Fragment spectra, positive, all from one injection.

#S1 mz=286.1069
88.0763, 0.01; 112.0631, 0.01; 121.9231, 0.01; 150.8317, 0.01; 215.9470, 0.03; 226.9548, 0.01; 234.9007, 0.02; 243.0887, 0.01; 256.0602, 0.25 <C14H10NO4+ (C2H6 lost)>; 258.0760, 0.04 <C14H12NO4+ (C2H4 lost)>; 258.1119, 0.02; 262.8943, 0.02; 270.0760, 0.04 <C15H12NO4+ (CH4 lost)>; 271.0839, 0.20 <C15H13NO4+•>; 286.1072, 1.00 <precursor>
Annotation: Ion C16H16NO4+, likely [M+H]+ of C16H15NO4; structure open. RT 10.2 min.
Possible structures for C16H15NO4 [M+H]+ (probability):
  COc1cc2oc(=O)c3c(c2c2nc(C)oc12)CCCC3 0.10
  something else 0.90

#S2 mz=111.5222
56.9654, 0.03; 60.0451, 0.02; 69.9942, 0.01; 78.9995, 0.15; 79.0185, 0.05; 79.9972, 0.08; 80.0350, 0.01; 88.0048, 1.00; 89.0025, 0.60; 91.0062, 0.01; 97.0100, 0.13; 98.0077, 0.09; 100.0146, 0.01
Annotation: No annotation. RT 9.2 min.

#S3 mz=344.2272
55.0179, 0.06 <C3H3O+>; 56.0664, 0.06; 89.0602, 1.00 <C4H9O2+ (*CCOCCO)>; 133.0861, 0.81 <C6H13O3+ (*CCOCCOCCO)>; 175.7986, 0.06; 177.1121, 0.23 <C8H17O4+ (*CCOCCOCCOCCO)>; 183.2096, 0.06; 220.1772, 0.09; 221.1387, 0.11; 280.2566, 0.05; 283.1746, 0.08; 313.0482, 0.06; 327.2015, 0.58 <C14H31O8+ (NH3 lost)>
Annotation: Best structure, with high confidence: heptaethylene glycol, OCCOCCOCCOCCOCCOCCOCCO (C14H30O8, [M+NH4]+). Class: Organooxygen compounds. RT 7.1 min.
Possible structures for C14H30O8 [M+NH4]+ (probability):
  heptaethylene glycol, OCCOCCOCCOCCOCCOCCOCCO 0.94
  something else 0.06

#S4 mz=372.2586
89.0602, 0.82 <C4H9O2+>; 101.9267, 0.04; 119.0646, 0.05; 133.0861, 0.67 <C6H13O3+>; 134.0515, 0.05; 177.1118, 0.22 <C8H17O4+>; 202.8247, 0.05; 217.2072, 0.05; 217.2198, 0.06; 221.1386, 0.06; 239.1489, 0.07 <C10H23O6+>; 327.2010, 1.00 <C14H31O8+ (C2H7N lost)>; 327.2216, 0.08; 372.2593, 0.20 <precursor>
Annotation: Ion C16H38NO8+, likely [M+NH4]+ of C16H34O8; structure open. Class: Organooxygen compounds. RT 7.3 min.
Possible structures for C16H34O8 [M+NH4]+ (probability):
  CCOCCOCCOCCOCCOCCOCCOCCO 0.20
  something else 0.80

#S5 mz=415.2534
55.0805, 0.02; 87.0446, 0.04; 89.0602, 1.00 <C4H9O2+ (*CCOCCO)>; 111.0497, 0.02; 133.0861, 0.62 <C6H13O3+ (*CCOCCOCCO)>; 148.9852, 0.02; 149.8315, 0.02; 177.1118, 0.15 <C8H17O4+ (*CCOCCOCCOCCO)>; 189.0346, 0.02; 269.3289, 0.03; 310.2542, 0.02; 322.8975, 0.03; 333.1327, 0.02; 415.2542, 0.05 <precursor>
Annotation: Best structure, with high confidence: Nonaethylene glycol, OCCOCCOCCOCCOCCOCCOCCOCCOCCO (C18H38O10, [M+H]+). Class: Organooxygen compounds. RT 7.7 min.
Possible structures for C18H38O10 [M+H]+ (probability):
  Nonaethylene glycol, OCCOCCOCCOCCOCCOCCOCCOCCOCCO 0.91
  something else 0.09

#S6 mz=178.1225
51.0369, 0.01; 58.0658, 0.09 <C3H8N+>; 72.9378, 0.01; 80.1115, 0.01; 89.9401, 0.01; 91.0548, 0.05 <C7H7+ (C4H9NO lost)>; 97.9693, 0.02; 102.9485, 0.01; 105.9351, 0.03; 113.9641, 0.10; 114.9485, 0.02; 115.9797, 0.01; 119.0494, 0.27 <C8H7O+ (C3H9N lost)>; 131.9745, 0.04; 132.9587, 0.01; 141.9354, 0.01; 141.9587, 0.06; 150.0142, 0.02; 159.9459, 0.04; 159.9694, 0.04; 163.9396, 0.01; 178.1227, 1.00 <precursor>
Annotation: Ion C11H16NO+, likely [M+H]+ of C11H15NO; structure open. RT 2.8 min.

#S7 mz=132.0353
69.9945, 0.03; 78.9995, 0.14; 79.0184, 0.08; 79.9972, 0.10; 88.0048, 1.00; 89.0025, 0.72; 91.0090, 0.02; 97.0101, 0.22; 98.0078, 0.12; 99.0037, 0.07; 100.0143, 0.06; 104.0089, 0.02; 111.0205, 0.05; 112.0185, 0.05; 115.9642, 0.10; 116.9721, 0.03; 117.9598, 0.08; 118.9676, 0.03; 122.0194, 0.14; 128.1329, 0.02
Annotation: Unknown. RT 9.4 min.

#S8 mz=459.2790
69.9721, 0.02; 76.9207, 0.02; 87.0446, 0.06 <C4H7O2+>; 89.0602, 1.00 <C4H9O2+ (*CCOCCO)>; 131.0707, 0.02; 133.0860, 0.57 <C6H13O3+ (*CCOCCOCCO)>; 177.1122, 0.15 <C8H17O4+ (*CCOCCOCCOCCO)>; 185.9150, 0.02; 191.8425, 0.03; 383.2348, 0.03; 447.1206, 0.02
Annotation: Best structure, with high confidence: decaethylene glycol, OCCOCCOCCOCCOCCOCCOCCOCCOCCOCCO (C20H42O11, [M+H]+). Class: Organooxygen compounds. RT 8.0 min.
Possible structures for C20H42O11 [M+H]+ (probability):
  decaethylene glycol, OCCOCCOCCOCCOCCOCCOCCOCCOCCOCCO 0.91
  something else 0.09

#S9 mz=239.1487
62.0409, 0.04; 70.9581, 0.06; 81.0704, 0.07 <C6H9+>; 89.0602, 1.00 <C4H9O2+>; 95.0859, 0.07 <C7H11+>; 133.0861, 0.39 <C6H13O3+>; 157.0688, 0.05; 192.9111, 0.06; 202.2056, 0.05; 215.9185, 0.21; 216.0113, 0.05; 225.1335, 0.04 <C9H21O6+ (CH2 lost)>; 235.7687, 0.05; 239.1486, 0.14 <precursor>
Annotation: Ion formula C10H23O6+; adduct and structure open. Class: Organooxygen compounds. Possibly formed in the source. RT 6.4 min.

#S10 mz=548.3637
80.0105, 0.03; 87.0445, 0.08 <C4H7O2+>; 89.0603, 1.00 <C4H9O2+>; 97.1032, 0.03; 131.0704, 0.03; 133.0861, 0.97 <C6H13O3+>; 175.0976, 0.04 <C8H15O4+>; 177.1121, 0.39 <C8H17O4+>; 221.1385, 0.07 <C10H21O5+>; 265.1646, 0.03; 384.3686, 0.03; 459.2803, 0.04 <C20H43O11+ (C4H11NO lost)>; 481.8326, 0.03; 503.3062, 0.40 <C22H47O12+ (C2H7N lost)>; 548.3652, 0.33 <precursor>
Annotation: Ion C24H54NO12+, likely [M+NH4]+ of C24H50O12; structure open. Class: Organooxygen compounds. RT 8.2 min.
Possible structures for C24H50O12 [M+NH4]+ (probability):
  CCOCCOCCOCCOCCOCCOCCOCCOCCOCCOCCOCCO (in silico) 0.13
  something else 0.87

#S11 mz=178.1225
55.9351, 0.01; 58.0658, 0.15 <C3H8N+>; 72.9377, 0.02; 88.0760, 0.01; 91.0547, 0.05 <C7H7+ (C4H9NO lost)>; 97.9692, 0.03; 107.9507, 0.01; 113.9639, 0.09; 115.9795, 0.03; 117.9348, 0.01; 119.0494, 0.42 <C8H7O+ (C3H9N lost)>; 125.9612, 0.01; 131.9747, 0.05; 135.9453, 0.06; 141.9587, 0.06; 150.0146, 0.01; 153.9559, 0.02; 155.0112, 0.01; 159.9459, 0.02; 159.9690, 0.03; 173.0222, 0.01; 178.1227, 1.00 <precursor>
Annotation: Ion C11H16NO+, likely [M+H]+ of C11H15NO; structure open. RT 4.2 min.

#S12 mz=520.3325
87.0445, 0.08 <C4H7O2+>; 89.0602, 1.00 <C4H9O2+ (*CCOCCO)>; 133.0860, 0.67 <C6H13O3+ (*CCOCCOCCO)>; 175.0958, 0.04; 177.1121, 0.33 <C8H17O4+ (*CCOCCOCCOCCO)>; 215.8822, 0.11; 221.1382, 0.06 <C10H21O5+ (*CCOCCOCCOCCOCCO)>; 233.8031, 0.03; 331.0940, 0.03; 374.7313, 0.03; 406.3423, 0.03; 503.3071, 0.18 <C22H47O12+ (NH3 lost)>
Annotation: Neutral formula C22H46O12 ([M+NH4]+); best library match undecaethylene glycol, SMILES OCCOCCOCCOCCOCCOCCOCCOCCOCCOCCOCCO. Isomers are not excluded. Belongs to Organooxygen compounds. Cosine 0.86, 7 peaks. RT 8.2 min.

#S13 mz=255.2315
55.0549, 0.13 <C4H7+>; 57.0705, 0.26 <C4H9+>; 67.0550, 0.18 <C5H7+>; 69.0705, 0.29 <C5H9+>; 71.0498, 0.13 <C4H7O+>; 71.0861, 0.19 <C5H11+>; 81.0704, 0.34 <C6H9+>; 83.0862, 0.36 <C6H11+>; 85.0653, 0.12 <C5H9O+>; 85.1016, 0.10 <C6H13+>; 95.0859, 0.34 <C7H11+>; 97.1016, 0.27 <C7H13+>; 107.0859, 0.17 <C8H11+>; 109.1016, 0.30 <C8H13+>; 121.1012, 0.22 <C9H13+>; 123.1171, 0.12 <C9H15+>; 135.1170, 0.24 <C10H15+>; 149.1329, 0.12; 163.1479, 0.13; 219.2109, 0.20 <C16H27+ (2 H2O lost)>; 237.2211, 0.19 <C16H29O+ (H2O lost)>; 255.2318, 1.00 <precursor>
Annotation: Ion formula C16H31O2+; adduct and structure open. RT 0.0 min.

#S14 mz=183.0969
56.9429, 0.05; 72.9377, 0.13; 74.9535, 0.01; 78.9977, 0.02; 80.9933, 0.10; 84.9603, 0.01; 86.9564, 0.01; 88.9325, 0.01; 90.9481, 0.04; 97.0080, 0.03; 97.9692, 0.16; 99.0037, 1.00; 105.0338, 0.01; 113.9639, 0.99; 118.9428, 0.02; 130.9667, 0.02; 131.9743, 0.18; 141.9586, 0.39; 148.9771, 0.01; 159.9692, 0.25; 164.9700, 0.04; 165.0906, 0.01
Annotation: Unknown. RT 4.7 min.

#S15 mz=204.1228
60.0815, 0.18 <C3H10N+>; 63.0363, 0.02; 85.0290, 1.00 <C4H5O2+>; 113.9640, 0.11; 131.9741, 0.04; 144.1018, 0.04 <C7H14NO2+ (C2H4O2 lost)>; 145.0497, 0.20 <C6H9O4+ (C3H9N lost)>; 165.0681, 0.02; 181.0102, 0.04; 185.9276, 0.13; 204.1231, 0.68 <precursor>
Annotation: Ion formula C9H18NO4+; adduct and structure open. Class: Carboxylic acids and derivatives. RT 3.3 min.

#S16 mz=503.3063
71.8948, 0.04; 87.0445, 0.10 <C4H7O2+>; 89.0603, 1.00 <C4H9O2+>; 113.0139, 0.04; 117.0618, 0.04; 131.0706, 0.05 <C6H11O3+>; 133.0861, 0.60 <C6H13O3+>; 138.0009, 0.03; 143.0626, 0.04; 161.2041, 0.04; 177.1122, 0.14 <C8H17O4+>; 183.8866, 0.04; 215.8150, 0.14; 379.3214, 0.04; 381.7733, 0.04
Annotation: Formula C22H46O12, ion [M+H]+. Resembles undecaethylene glycol (OCCOCCOCCOCCOCCOCCOCCOCCOCCOCCOCCO) but not peak for peak; possibly an isomer. Class: Organic oxygen compounds > Organooxygen compounds. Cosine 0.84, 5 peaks. Possibly an in-source product of S10. RT 8.2 min.

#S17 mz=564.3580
53.0531, 0.05; 87.0446, 0.08 <C4H7O2+>; 89.0602, 1.00 <C4H9O2+>; 104.8839, 0.05; 104.9955, 0.05; 114.9886, 0.05; 133.0860, 0.83 <C6H13O3+>; 177.1120, 0.22 <C8H17O4+>; 219.1238, 0.05; 221.1377, 0.06; 314.1211, 0.05; 327.2021, 0.07; 547.3320, 0.16 <C24H51O13+ (NH3 lost)>
Annotation: Formula C24H50O13, ion [M+NH4]+. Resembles dodecaethylene glycol (O(CCO)CCOCCOCCOCCOCCOCCOCCOCCOCCOCCOCCO) but not peak for peak; possibly an isomer. Class: Organooxygen compounds. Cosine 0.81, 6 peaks. RT 8.4 min.

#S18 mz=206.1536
58.0659, 0.09 <C3H8N+>; 119.0856, 0.16 <C9H11+ (C4H9NO lost)>; 147.0805, 0.97 <C10H11O+ (C3H9N lost)>; 182.9903, 0.06; 183.0069, 0.09; 187.9081, 0.05; 206.1538, 1.00 <precursor>
Annotation: Ion formula C13H20NO+; adduct and structure open. RT 6.4 min.

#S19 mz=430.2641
87.0445, 0.22 <C4H7O2+>; 89.0602, 0.55 <C4H9O2+>; 103.0393, 0.95 <C4H7O3+>; 103.0758, 0.06 <C5H11O2+>; 131.0703, 0.19 <C6H11O3+>; 133.0860, 0.64 <C6H13O3+>; 147.0651, 0.17 <C6H11O4+>; 163.0966, 0.10 <C7H15O4+>; 175.0967, 0.06 <C8H15O4+>; 177.1122, 0.27 <C8H17O4+>; 191.0915, 0.12 <C8H15O5+>; 207.1223, 0.08; 216.8628, 0.10; 221.1384, 0.06 <C10H21O5+>; 235.1178, 0.15 <C10H19O6+>; 283.1750, 0.05 <C12H27O7+>; 297.1532, 0.04; 339.2013, 0.16 <C15H31O8+ (C3H9NO2 lost)>; 367.1951, 0.08; 385.2067, 1.00 <C16H33O10+ (C2H7N lost)>; 430.2652, 0.53 <precursor>
Annotation: Ion C18H40NO10+, likely [M+NH4]+ of C18H36O10; structure open. RT 7.6 min.
Possible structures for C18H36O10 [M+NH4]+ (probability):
  CCOC(=O)COCCOCCOCCOCCOCCOCCOCCO 0.35
  COC(=O)CCOCCOCCOCCOCCOCCOCCOCCO 0.13
  something else 0.52

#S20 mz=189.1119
55.0548, 0.20 <C4H7+>; 67.0548, 0.14 <C5H7+>; 69.0453, 0.14; 69.0704, 0.07 <C5H9+>; 83.0861, 0.35 <C6H11+>; 97.1017, 0.97 <C7H13+ (C2H4O4 lost)>; 107.0858, 0.24 <C8H11+ (CH6O4 lost)>; 118.9494, 0.11; 119.9572, 0.08; 120.9654, 0.07; 121.9728, 0.16; 125.0963, 1.00 <C8H13O+ (CH2O2 + H2O lost)>; 136.0459, 0.11; 139.0752, 0.10 <C8H11O2+ (CH6O2 lost)>; 148.0184, 0.18; 150.8409, 0.07; 153.0908, 0.08 <C9H13O2+ (2 H2O lost)>; 165.9626, 0.12; 165.9819, 0.09; 166.0290, 0.32; 171.1013, 0.18 <C9H15O3+ (H2O lost)>; 189.1122, 0.60 <precursor>
Annotation: Ion formula C9H17O4+; adduct and structure open. RT 9.0 min.
Possible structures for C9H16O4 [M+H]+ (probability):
  Azelaic acid, O=C(O)CCCCCCCC(=O)O 0.10
  something else 0.90

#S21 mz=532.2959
50.0467, 0.05; 62.9907, 0.05; 87.0446, 0.09 <C4H7O2+>; 89.0603, 0.12 <C4H9O2+>; 103.0393, 1.00 <C4H7O3+>; 103.0757, 0.13 <C5H11O2+>; 117.8887, 0.05; 133.0856, 0.07 <C6H13O3+>; 135.1755, 0.05; 147.0650, 0.15 <C6H11O4+>; 147.1014, 0.06 <C7H15O3+>; 191.0911, 0.10 <C8H15O5+>; 207.1227, 0.07 <C9H19O5+>; 235.1170, 0.15; 323.1707, 0.06 <C14H27O8+>; 401.8153, 0.05; 425.3054, 0.05; 441.2321, 0.09; 487.2403, 0.09 <C20H39O13+ (C2H7N lost)>; 532.2968, 0.42 <precursor>
Annotation: Ion C22H46NO13+, likely [M+NH4]+ of C22H42O13; structure open. Class: Carboxylic acids and derivatives. RT 8.2 min.
Possible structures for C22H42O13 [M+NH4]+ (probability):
  COC(=O)CCOCCOCCOCCOCCOCCOCCOCCOCCOCC(=O)O 0.21
  O=CCOCCOCCOCCOCCOCCOCCOCCOCCOCCOCC(=O)O 0.18
  COC(=O)COCCOCCOCCOCCOCCOCCOCCOCCOCC(=O)OC 0.06
  CC(=O)OCCOCCOCCOCCOCCOCCOCCOCCOCCOCC(=O)O 0.06
  something else 0.49

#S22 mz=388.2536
79.9506, 0.02; 87.0446, 0.02; 89.0602, 1.00 <C4H9O2+ (*CCOCCO)>; 90.9665, 0.02; 133.0861, 0.72 <C6H13O3+ (*CCOCCOCCO)>; 177.1122, 0.24 <C8H17O4+ (*CCOCCOCCOCCO)>; 217.2334, 0.05; 221.1389, 0.05; 239.1487, 0.03; 280.2638, 0.02; 283.1754, 0.03; 292.8454, 0.02; 327.2012, 0.03; 371.2274, 0.49 <C16H35O9+ (NH3 lost)>
Annotation: Best structure, with high confidence: Octaethylene glycol, OCCOCCOCCOCCOCCOCCOCCOCCO (C16H34O9, [M+NH4]+). Class: Organooxygen compounds. RT 7.5 min.
Possible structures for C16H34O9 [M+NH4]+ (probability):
  Octaethylene glycol, OCCOCCOCCOCCOCCOCCOCCOCCO 0.92
  something else 0.08

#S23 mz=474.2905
50.9253, 0.06; 69.0878, 0.06; 87.0445, 0.26 <C4H7O2+>; 89.0602, 0.69 <C4H9O2+>; 89.9810, 0.06; 103.0394, 1.00 <C4H7O3+>; 131.0703, 0.11 <C6H11O3+>; 133.0861, 0.63 <C6H13O3+>; 147.0651, 0.14 <C6H11O4+>; 175.0965, 0.09 <C8H15O4+>; 177.1119, 0.26 <C8H17O4+>; 191.0909, 0.18; 207.1226, 0.06 <C9H19O5+>; 217.9340, 0.07; 218.8967, 0.11; 221.1373, 0.07; 279.1429, 0.08; 318.3543, 0.06; 339.0629, 0.06; 356.4296, 0.07; 429.2323, 0.47; 474.2913, 0.53 <precursor>
Annotation: Ion C20H44NO11+, likely [M+NH4]+ of C20H40O11; structure open. RT 7.8 min.
Possible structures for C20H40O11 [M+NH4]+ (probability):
  CCOC(=O)COCCOCCOCCOCCOCCOCCOCCOCCO (in silico) 0.19
  something else 0.81

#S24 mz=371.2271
57.9780, 0.01; 58.9565, 0.01; 67.8817, 0.02; 72.9412, 0.02; 87.0446, 0.04; 89.0603, 1.00 <C4H9O2+ (*CCOCCO)>; 127.9333, 0.01; 133.0861, 0.60 <C6H13O3+ (*CCOCCOCCO)>; 177.1121, 0.17 <C8H17O4+ (*CCOCCOCCOCCO)>; 220.9964, 0.02; 221.1394, 0.02; 280.8121, 0.01; 327.2017, 0.03; 371.2277, 0.11 <precursor>
Annotation: Best structure, with high confidence: Octaethylene glycol, OCCOCCOCCOCCOCCOCCOCCOCCO (C16H34O9, [M+H]+). Class: Organooxygen compounds. RT 7.5 min.
Possible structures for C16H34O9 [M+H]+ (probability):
  Octaethylene glycol, OCCOCCOCCOCCOCCOCCOCCOCCO 0.92
  something else 0.08

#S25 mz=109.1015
53.9178, 0.04; 55.0548, 0.07 <C4H7+ (C4H6 lost)>; 63.0123, 0.05; 67.0549, 1.00 <C5H7+ (C3H6 lost)>; 72.9377, 0.08; 75.0376, 0.04; 79.0549, 0.11 <C6H7+ (C2H6 lost)>; 81.0340, 0.05; 81.0705, 0.37 <C6H9+ (C2H4 lost)>; 90.9482, 0.04; 91.0546, 0.05; 107.0856, 0.04; 109.1015, 0.94 <precursor>
Annotation: Ion formula C8H13+; adduct and structure open. Possibly formed in the source. RT 0.1 min.

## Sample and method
MS platform: Q Exactive
Method: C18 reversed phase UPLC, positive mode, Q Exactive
Run type: blank
Project: Massive Cotton pos gutcontent faeces
